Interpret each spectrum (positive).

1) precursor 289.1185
strong (>30%): 188.071 [C11H10NO2+] 200.070 [C12H10NO2+ (C3H7NO2 lost)]
medium (5-30%): 84.079 100.077 [C5H10NO+] 146.060 [C9H8NO+] 154.064 [C11H8N+] 155.066 172.075 [C11H10NO+] 174.056 [C10H8NO2+] 175.059 182.060 [C12H8NO+] 201.076 249.092
weak (<5%): 83.052 103.066 200.007 243.118 278.144
What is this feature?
Likely formula C15H16N2O4 ([M+H]+, ion C15H17N2O4+). Estimated probability 0.98. Observed at 3.1 min.

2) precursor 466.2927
strong (>30%): 325.274 [C20H37O3+]
medium (5-30%): 95.085 [C7H11+] 97.065 [C6H9O+] 97.101 [C7H13+] 98.059 [C5H8NO+] 107.088 109.100 111.116 [C8H15+] 115.109 121.104 125.102 132.984 135.122 179.183 200.243 228.131 326.276 419.315
Best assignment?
LPE 17:1, C22H44NO7P, [M+H]+; lysophosphatidylethanolamine by its class-specific fragments. Observed at 6.5 min.

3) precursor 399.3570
strong (>30%): 296.294 [C19H38NO+]
medium (5-30%): 85.102 [C6H13+] 95.087 109.101 [C8H13+] 182.154 [C11H20NO+] 196.838 206.831 222.234 264.269 [C18H34N+] 275.130 296.362 297.301 337.203 381.305
weak (<5%): 96.087 125.098 294.937 296.236
Best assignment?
Likely formula C23H46N2O3 ([M+H]+, ion C23H47N2O3+). Likely class: Carboxylic acids and derivatives. Estimated probability 0.98. Observed at 6.7 min.
Candidates for C23H46N2O3 [M+H]+, with the chance of each: pendecamaine, CCCCCCCCCCCCCCCC(=O)NCCC[N+](C)(C)CC(=O)[O-], p=0.49 | none of these, p=0.51

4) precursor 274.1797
strong (>30%): 175.064 188.069 274.179 [C17H24NO2+ precursor]
medium (5-30%): 93.056 104.055 105.074 130.066 [C9H8N+] 146.061 [C9H8NO+] 147.069 149.131 158.061 [C10H8NO+] 159.065 176.070 [C10H10NO2+ (C7H14 lost)] 186.058 189.082 200.108 [C13H14NO+ (C4H10O lost)] 202.085 [C12H12NO2+ (C5H12 lost)] 272.203
Identity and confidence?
Likely formula C17H23NO2 ([M+H]+, ion C17H24NO2+). Estimated probability 0.99. Observed at 7.5 min.

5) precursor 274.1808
strong (>30%): 147.067 175.062 188.071 [C11H10NO2+ (C6H14 lost)] 274.179 [C17H24NO2+ precursor]
medium (5-30%): 119.074 130.064 [C9H8N+] 148.072 159.062 172.079 174.974 177.074 187.048 189.079 189.120 203.058 212.070 243.024 272.207
Identity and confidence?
Likely formula C17H23NO2 ([M+H]+, ion C17H24NO2+). Estimated probability 0.91. Observed at 8.3 min.

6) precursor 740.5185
strong (>30%): 135.116 [C10H15+] 164.009 313.281 599.500 [C39H67O4+] 603.533 [C39H71O4+]
medium (5-30%): 119.082 157.122 [C9H17O2+] 260.161 330.272 342.765 435.295 445.270 [C23H42O6P+] 452.744 518.493 [C34H64NO2+] 577.515 600.502 [C38H66NO4+] 604.536 740.517 [C41H75NO8P+ precursor]
Identity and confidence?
Fragments are those of a phosphatidylethanolamine. Mass fits PE 36:4, C41H74NO8P, as [M+H]+. Observed at 9.9 min.

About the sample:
Source given for the study: Homo sapiens
Instrument: maXis
Preparation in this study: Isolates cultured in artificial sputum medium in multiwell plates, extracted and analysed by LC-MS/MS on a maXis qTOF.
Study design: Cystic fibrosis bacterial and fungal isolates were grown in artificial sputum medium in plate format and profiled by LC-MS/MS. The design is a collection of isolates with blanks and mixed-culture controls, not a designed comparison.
Material: culture
Medium: artificial sputum medium
Project: CF Strains ASM Media
Tags: Cystic Fibrosis, isolates, pathogen
